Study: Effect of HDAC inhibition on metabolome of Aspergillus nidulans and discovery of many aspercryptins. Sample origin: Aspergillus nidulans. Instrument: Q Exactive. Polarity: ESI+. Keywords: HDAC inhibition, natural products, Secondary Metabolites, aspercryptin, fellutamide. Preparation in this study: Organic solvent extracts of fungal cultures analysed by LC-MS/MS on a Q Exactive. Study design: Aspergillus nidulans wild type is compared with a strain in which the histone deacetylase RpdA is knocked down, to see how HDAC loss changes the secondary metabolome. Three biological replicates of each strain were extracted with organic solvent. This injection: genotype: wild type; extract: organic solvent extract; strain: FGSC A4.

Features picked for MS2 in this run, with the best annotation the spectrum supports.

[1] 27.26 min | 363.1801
301.1796 <100%> C19H25O3+ / 345.0966 <58%> / 327.1952 <32%> / 345.1695 <31%> C20H25O5+ / 285.1847 <30%> C19H25O2+ / 281.1534 <25%> C19H21O2+ / 299.0549 <24%> / 299.1640 <22%> C19H23O3+ / 345.2044 <19%> / 263.1429 <14%> C19H19O+ / 345.0626 <13%> / 327.1592 <13%> C20H23O4+ / 309.1848 <10%> / 327.0859 <9%> / 309.1483 <8%> C20H21O3+ / 253.1587 <8%> C18H21O+ / 271.1689 <8%> C18H23O2+ / 283.1690 <7%> C19H23O2+
Call: C20H27O6+; most likely C20H26O6 as [M+H]+. No structure assigned.

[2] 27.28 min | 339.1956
339.1954 <100%> C22H27O3+ precursor / 311.2004 <46%> C21H27O2+ / 171.1016 <35%> C9H15O3+ / 321.1849 <34%> C22H25O2+ / 267.1743 <27%> C19H23O+ / 265.1586 <26%> C19H21O+ / 293.1898 <21%> C21H25O+ / 303.1742 <19%> C22H23O+ / 283.1693 <15%> C19H23O2+ / 185.0962 <14%> C13H13O+ / 275.1791 <13%> C21H23+ / 237.1274 <11%> C17H17O+ / 249.1636 <9%> C19H21+ / 221.1325 <9%> C17H17+ / 239.1430 <9%> C17H19O+ / 279.1382 <8%> C19H19O2+ / 251.1429 <8%> C18H19O+ / 89.0602 <8%>
Call: Composition C22H27O3+; not identified further.

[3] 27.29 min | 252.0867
120.0447 <100%> C7H6NO+ / 138.0550 <81%> C7H8NO2+ / 149.0234 <61%> C8H5O3+ / 115.0393 <44%> C5H7O3+ / 59.0500 <43%> C3H7O+ / 120.0572 <43%> C8H8O+• / 152.0468 <38%> C8H8O3+• / 146.0601 <34%> C9H8NO+ / 252.0867 <33%> C12H14NO5+ precursor / 177.0547 <18%> C10H9O3+ / 101.0602 <17%> C5H9O2+ / 190.0499 <17%> C10H8NO3+ / 163.0754 <14%> C10H11O2+ / 117.0913 <14%> / 97.0289 <11%> C5H5O2+ / 233.0809 <8%> / 191.0704 <8%> C11H11O3+ / 178.0990 <7%>
Call: C12H14NO5+; most likely C12H13NO5 as [M+H]+. No structure assigned.

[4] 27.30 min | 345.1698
301.1797 <100%> C19H25O3+ / 327.1954 <86%> / 309.1849 <41%> / 267.1743 <34%> C19H23O+ / 225.1275 <25%> C16H17O+ / 291.1743 <24%> / 285.1849 <21%> / 253.1587 <19%> C18H21O+ / 281.1900 <18%> / 345.1698 <15%> C20H25O5+ precursor / 299.1644 <15%> C19H23O3+ / 179.1179 <14%> / 283.1693 <14%> C19H23O2+ / 183.1170 <13%> C14H15+ / 281.1537 <13%> C19H21O2+ / 239.1429 <13%> C17H19O+ / 135.0805 <12%> C9H11O+ / 285.1488 <12%> C18H21O3+
Call: Composition C20H25O5+; not identified further. Possibly an in-source product of 1.

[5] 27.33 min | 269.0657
165.0546 <100%> C9H9O3+ / 195.0287 <91%> C9H7O5+ / 175.0390 <75%> C10H7O3+ / 269.0656 <66%> C12H13O7+ precursor / 209.0444 <65%> C10H9O5+ / 193.0496 <58%> C10H9O4+ / 195.1015 <41%> / 177.0183 <36%> C9H5O4+ / 251.0550 <33%> C12H11O6+ / 177.0070 <32%> / 237.0392 <31%> C11H9O6+ / 225.0757 <31%> C11H13O5+ / 209.1325 <30%> / 207.0652 <27%> C11H11O4+ / 219.0287 <20%> C11H7O5+ / 163.0389 <19%> C9H7O3+ / 137.0598 <19%> C8H9O2+ / 121.0650 <19%> C8H9O+
Call: C12H13O7+; most likely C12H12O7 as [M+H]+. No structure assigned.

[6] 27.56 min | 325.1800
149.0234 <100%> C8H5O3+ / 325.1799 <51%> C21H25O3+ precursor / 307.1692 <27%> C21H23O2+ / 263.1012 <20%> / 253.1586 <18%> C18H21O+ / 279.1742 <16%> C20H23O+ / 57.0707 <15%> C4H9+ / 265.1586 <12%> C19H21O+ / 150.0267 <12%> / 251.1431 <12%> C18H19O+ / 289.0805 <10%> / 289.1582 <9%> C21H21O+ / 297.1853 <8%> C20H25O2+ / 185.0961 <8%> C13H13O+ / 225.1275 <7%> C16H17O+ / 261.1639 <6%> C20H21+ / 306.1075 <6%> / 171.0806 <5%> C12H11O+
Call: Composition C21H25O3+; not identified further.

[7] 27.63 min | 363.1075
345.0968 <100%> C18H17O7+ / 363.1073 <84%> C18H19O8+ precursor / 285.1849 <37%> / 327.1954 <28%> / 345.2045 <16%> / 327.0863 <15%> C18H15O6+ / 301.1798 <13%> / 299.0551 <13%> C16H11O6+ / 309.1850 <9%> / 310.1799 <9%> / 317.1384 <9%> / 299.1278 <9%> / 345.1690 <6%> / 345.0612 <6%> / 345.1328 <6%> / 241.1586 <6%> / 259.1693 <5%> / 346.1010 <5%>
Call: C18H19O8+; most likely C18H18O8 as [M+H]+. No structure assigned.

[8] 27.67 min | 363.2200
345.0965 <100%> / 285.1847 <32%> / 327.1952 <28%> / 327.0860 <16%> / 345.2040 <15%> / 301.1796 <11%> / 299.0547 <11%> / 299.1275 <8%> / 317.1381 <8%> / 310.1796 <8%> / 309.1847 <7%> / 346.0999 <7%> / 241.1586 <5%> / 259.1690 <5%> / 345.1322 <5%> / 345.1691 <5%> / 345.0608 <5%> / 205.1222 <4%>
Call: Not annotated.

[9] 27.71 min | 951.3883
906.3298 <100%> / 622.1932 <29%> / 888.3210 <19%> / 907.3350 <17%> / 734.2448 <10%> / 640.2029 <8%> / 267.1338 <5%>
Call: Unknown.

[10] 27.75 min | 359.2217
341.2110 <100%> C22H29O3+ / 359.2214 <86%> C22H31O4+ precursor / 285.1848 <53%> C19H25O2+ / 267.1743 <29%> C19H23O+ / 323.2006 <27%> C22H27O2+ / 91.0547 <24%> C7H7+ / 341.1768 <22%> / 253.1586 <22%> C18H21O+ / 299.1642 <20%> C19H23O3+ / 323.1642 <19%> / 271.1692 <18%> C18H23O2+ / 225.1274 <17%> C16H17O+ / 149.0234 <17%> C8H5O3+ / 281.1536 <17%> C19H21O2+ / 275.1642 <15%> C17H23O3+ / 235.1481 <15%> / 179.1180 <14%> / 295.1693 <14%> C20H23O2+
Call: Composition C22H31O4+; not identified further.

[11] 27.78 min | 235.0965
217.0858 <100%> C13H13O3+ / 101.0601 <68%> C5H9O2+ / 235.0964 <57%> C13H15O4+ precursor / 189.0910 <10%> C12H13O2+ / 191.0702 <8%> C11H11O3+ / 218.0894 <5%> / 179.1066 <4%> / 217.1949 <3%>
Call: C13H15O4+; most likely C13H14O4 as [M+H]+. No structure assigned.

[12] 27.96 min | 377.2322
341.2110 <100%> C22H29O3+ / 359.2215 <38%> C22H31O4+ / 285.1848 <32%> C19H25O2+ / 275.1641 <22%> C17H23O3+ / 267.1743 <15%> C19H23O+ / 323.2004 <14%> C22H27O2+ / 287.1642 <12%> C18H23O3+ / 342.2144 <8%> / 127.0755 <8%> C7H11O2+ / 269.1535 <7%> / 247.1329 <7%> C15H19O3+ / 251.1431 <6%> / 359.1490 <6%> / 249.1635 <6%> C19H21+ / 305.1899 <6%> C22H25O+ / 135.0806 <5%> C9H11O+ / 299.0547 <5%> / 283.1690 <5%> C19H23O2+
Call: Composition C22H33O5+; not identified further.

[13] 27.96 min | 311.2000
311.2003 <100%> C21H27O2+ precursor / 293.1897 <19%> C21H25O+ / 293.1535 <14%> / 251.1430 <12%> C18H19O+ / 162.0549 <11%> / 209.1324 <11%> C16H17+ / 265.1584 <10%> C19H21O+ / 237.1274 <10%> C17H17O+ / 237.1638 <10%> C18H21+ / 59.0499 <9%> C3H7O+ / 157.1012 <9%> C12H13+ / 293.0914 <8%> / 275.1790 <7%> C21H23+ / 134.0601 <6%> / 171.1168 <6%> C13H15+ / 101.0601 <6%> C5H9O2+ / 223.1480 <5%> C17H19+ / 187.1329 <5%>
Call: Composition C21H27O2+; not identified further.

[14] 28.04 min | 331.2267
331.2268 <100%> C21H31O3+ precursor / 273.1848 <83%> C18H25O2+ / 295.2057 <25%> C21H27O+ / 223.1482 <22%> / 313.2163 <20%> C21H29O2+ / 303.2319 <20%> C20H31O2+ / 229.1588 <20%> C16H21O+ / 241.1587 <15%> C17H21O+ / 277.1951 <14%> C21H25+ / 259.1693 <12%> C17H23O2+ / 98.9847 <12%> / 275.2005 <11%> C18H27O2+ / 313.1799 <11%> / 239.1794 <10%> C18H23+ / 257.1900 <8%> C18H25O+ / 255.1744 <8%> C18H23O+ / 157.1012 <8%> C12H13+ / 295.1698 <8%>
Call: Composition C21H31O3+; not identified further.

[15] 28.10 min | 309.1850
59.0499 <100%> C3H7O+ / 117.0913 <48%> C6H13O2+ / 309.1848 <36%> C21H25O2+ precursor / 185.1172 <28%> / 237.1637 <10%> C18H21+ / 291.1740 <9%> C21H23O+ / 175.1329 <7%> / 263.1792 <6%> C20H23+ / 57.0343 <5%> C3H5O+ / 281.1900 <5%> C20H25O+ / 209.1324 <4%> C16H17+ / 115.0756 <4%> C6H11O2+ / 186.1206 <4%> / 155.0855 <4%> / 235.1481 <4%> / 95.0860 <3%> / 248.1000 <3%> / 99.0808 <3%>
Call: Best ion formula, uncertain: C21H25O2+.

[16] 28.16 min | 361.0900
343.0810 <100%> C18H15O7+ / 342.2144 <20%> / 361.0915 <17%> C18H17O8+ precursor / 343.2273 <16%> / 297.0755 <15%> C17H13O5+ / 325.2164 <11%> / 286.1881 <11%> / 343.1911 <10%> / 299.2004 <9%> / 325.1802 <8%> / 285.0755 <8%> C16H13O5+ / 315.0862 <7%> C17H15O6+ / 127.0755 <7%> C7H11O2+ / 325.0706 <7%> C18H13O6+ / 330.0044 <6%> / 283.1693 <6%> / 344.0844 <6%> / 315.1954 <6%>
Call: C18H17O8+; most likely C18H16O8 as [M+H]+. No structure assigned.
Chance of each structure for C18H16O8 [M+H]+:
versiconol, O=C1c2cc(O)cc(O)c2C(=O)c2c1cc(O)c(C(CO)CCO)c2O: 13%
Cc1cc(O)c(C=O)c2c1COc1c(CO)c(O)c3c(c1O2)C(O)OC3: 8%
not listed: 79%

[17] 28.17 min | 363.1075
345.0966 <100%> C18H17O7+ / 363.1071 <88%> C18H19O8+ precursor / 327.0862 <16%> C18H15O6+ / 327.1953 <14%> / 345.2053 <9%> / 285.1848 <7%> / 344.0845 <6%> / 346.1002 <5%> / 309.1847 <5%> / 299.0550 <4%>
Call: C18H19O8+; most likely C18H18O8 as [M+H]+. No structure assigned.

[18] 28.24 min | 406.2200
265.1586 <100%> C19H21O+ / 343.1902 <87%> C21H27O4+ / 283.1691 <52%> C19H23O2+ / 325.1797 <32%> C21H25O3+ / 293.1534 <31%> C20H21O2+ / 371.1851 <25%> C22H27O5+ / 311.1641 <24%> C20H23O3+ / 307.1693 <20%> C21H23O2+ / 353.1747 <19%> C22H25O4+ / 237.1637 <16%> C18H21+ / 279.1381 <15%> C19H19O2+ / 237.1272 <14%> / 209.1325 <11%> C16H17+ / 251.1430 <11%> / 309.1849 <10%> C21H25O2+ / 284.1760 <10%> / 247.1480 <10%> C19H19+ / 297.1847 <9%> C20H25O2+
Call: C22H32NO6+; most likely C22H28O6 as [M+NH4]+. No structure assigned.

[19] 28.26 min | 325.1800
149.0234 <100%> C8H5O3+ / 325.1797 <81%> C21H25O3+ precursor / 307.1691 <37%> C21H23O2+ / 59.0500 <36%> C3H7O+ / 117.0913 <32%> C6H13O2+ / 279.1742 <28%> C20H23O+ / 115.0757 <26%> C6H11O2+ / 265.1586 <25%> C19H21O+ / 253.1588 <17%> C18H21O+ / 297.1848 <16%> C20H25O2+ / 251.1431 <14%> C18H19O+ / 289.1605 <13%> C21H21O+ / 57.0707 <13%> C4H9+ / 209.1325 <13%> C16H17+ / 201.1123 <12%> / 266.1664 <11%> C19H22O+• / 261.1639 <11%> C20H21+ / 237.1636 <11%> C18H21+
Call: Composition C21H25O3+; not identified further. Co-elutes with 18, which gives this ion as a fragment: possibly formed in the source.

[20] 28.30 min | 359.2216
359.2215 <100%> C22H31O4+ precursor / 341.2111 <91%> C22H29O3+ / 285.1848 <58%> C19H25O2+ / 323.2005 <25%> C22H27O2+ / 253.1587 <24%> C18H21O+ / 271.1693 <24%> C18H23O2+ / 267.1743 <19%> C19H23O+ / 251.1429 <18%> / 305.1900 <15%> C22H25O+ / 235.1481 <15%> / 225.1274 <13%> C16H17O+ / 239.1431 <12%> C17H19O+ / 223.1480 <12%> C17H19+ / 287.1638 <11%> C18H23O3+ / 275.1640 <11%> C17H23O3+ / 221.1325 <11%> / 247.1480 <10%> C19H19+ / 281.1537 <10%> C19H21O2+
Call: Composition C22H31O4+; not identified further.

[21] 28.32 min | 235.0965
217.0858 <100%> C13H13O3+ / 235.0965 <13%> C13H15O4+ precursor / 189.0910 <10%> C12H13O2+ / 101.0601 <6%> C5H9O2+ / 218.0892 <5%>
Call: C13H15O4+; most likely C13H14O4 as [M+H]+. No structure assigned.

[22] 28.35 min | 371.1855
147.0652 <100%> C6H11O4+ / 91.0579 <85%> / 371.1848 <81%> C22H27O5+ precursor / 129.0548 <69%> C6H9O3+ / 285.0095 <66%> / 355.0697 <50%> / 265.1586 <46%> C19H21O+ / 311.1638 <45%> C20H23O3+ / 311.0550 <35%> / 325.1796 <31%> C21H25O3+ / 111.0444 <26%> C6H7O2+ / 293.1534 <25%> C20H21O2+ / 73.0475 <23%> / 303.0202 <22%> / 239.1429 <18%> C17H19O+ / 237.1272 <18%> C17H17O+ / 251.1429 <18%> C18H19O+ / 353.1739 <17%>
Call: Composition C22H27O5+; not identified further.

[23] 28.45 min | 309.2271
59.0499 <100%> C3H7O+ / 117.0913 <44%> C6H13O2+ / 185.1173 <10%> / 175.1330 <7%> C9H19O3+ / 57.0343 <4%>
Call: Composition C15H33O6+; not identified further.

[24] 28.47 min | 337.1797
337.1796 <100%> C22H25O3+ precursor / 309.1847 <53%> C21H25O2+ / 319.1694 <31%> C22H23O2+ / 187.1329 <28%> C10H19O3+ / 127.0755 <24%> C7H11O2+ / 291.1741 <24%> C21H23O+ / 237.1273 <24%> C17H17O+ / 209.1324 <21%> C16H17+ / 265.1223 <16%> C18H17O2+ / 281.1536 <15%> C19H21O2+ / 211.1117 <14%> C15H15O+ / 151.0754 <12%> C9H11O2+ / 199.1118 <12%> C14H15O+ / 277.1582 <10%> C20H21O+ / 301.1430 <10%> / 263.1792 <10%> C20H23+ / 219.1167 <9%> C17H15+ / 181.1012 <9%> C14H13+
Call: Composition C22H25O3+; not identified further.

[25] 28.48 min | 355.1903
59.0499 <100%> C3H7O+ / 117.0913 <95%> C6H13O2+ / 355.1897 <59%> C22H27O4+ precursor / 309.1847 <52%> C21H25O2+ / 309.2267 <36%> / 175.1329 <34%> C9H19O3+ / 337.1796 <33%> C22H25O3+ / 249.1848 <30%> / 311.2003 <24%> C21H27O2+ / 187.1328 <21%> C10H19O3+ / 209.1324 <16%> C16H17+ / 291.1743 <16%> C21H23O+ / 295.1691 <15%> C20H23O2+ / 137.0597 <14%> C8H9O2+ / 237.1273 <14%> C17H17O+ / 319.1692 <13%> C22H23O2+ / 157.1013 <13%> C12H13+ / 103.0757 <13%> C5H11O2+
Call: Composition C22H27O4+; not identified further.

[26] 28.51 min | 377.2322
341.2109 <100%> C22H29O3+ / 359.2214 <38%> C22H31O4+ / 285.1848 <34%> C19H25O2+ / 275.1641 <19%> C17H23O3+ / 267.1743 <15%> C19H23O+ / 323.2006 <13%> C22H27O2+ / 287.1642 <13%> C18H23O3+ / 269.1536 <9%> / 247.1328 <8%> C15H19O3+ / 251.1430 <8%> / 127.0755 <7%> C7H11O2+ / 342.2145 <7%> / 305.1901 <7%> C22H25O+ / 187.1117 <6%> C13H15O+ / 135.0805 <6%> C9H11O+ / 341.1751 <6%> / 99.0809 <5%> C6H11O+ / 183.1169 <5%> C14H15+
Call: Composition C22H33O5+; not identified further.

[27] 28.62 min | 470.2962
171.1015 <100%> C9H15O3+ / 215.1278 <14%> C11H19O4+ / 401.1468 <13%> / 402.1542 <11%> / 133.0860 <10%> C6H13O3+ / 89.0603 <8%> C4H9O2+ / 89.0239 <4%> / 81.0705 <4%>
Call: C21H44NO10+; most likely C21H40O10 as [M+NH4]+. No structure assigned.

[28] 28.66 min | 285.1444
131.0816 <100%> C5H11N2O2+ / 173.0921 <60%> C7H13N2O3+ / 113.0600 <15%> C6H9O2+ / 114.0553 <13%> C5H8NO2+ / 113.0712 <8%> C5H9N2O+ / 86.0606 <5%> C4H8NO+ / 155.0814 <5%> C7H11N2O2+ / 96.0449 <5%> C5H6NO+ / 140.0707 <4%> / 95.0496 <4%> / 112.0760 <4%> / 285.1462 <3%> C13H21N2O5+ precursor
Call: Best ion formula, uncertain: C13H21N2O5+.
Chance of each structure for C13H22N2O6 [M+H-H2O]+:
CC(=O)NC(CCCN(O)C(=O)C=C(C)CCO)C(=O)O: 13%
not listed: 87%

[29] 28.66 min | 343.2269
343.2262 <100%> C22H31O3+ precursor / 283.1692 <76%> C19H23O2+ / 299.2005 <61%> C20H27O2+ / 325.2161 <59%> C22H29O2+ / 325.1799 <56%> / 307.2056 <33%> C22H27O+ / 307.1692 <29%> / 269.1536 <28%> C18H21O2+ / 297.1850 <27%> C20H25O2+ / 279.1744 <27%> C20H23O+ / 281.1899 <26%> C20H25O+ / 269.1900 <24%> C19H25O+ / 101.0238 <21%> C4H5O3+ / 223.1481 <20%> C17H19+ / 209.1325 <20%> C16H17+ / 163.0754 <18%> C10H11O2+ / 251.1430 <17%> / 171.1168 <17%> C13H15+
Call: Composition C22H31O3+; not identified further.
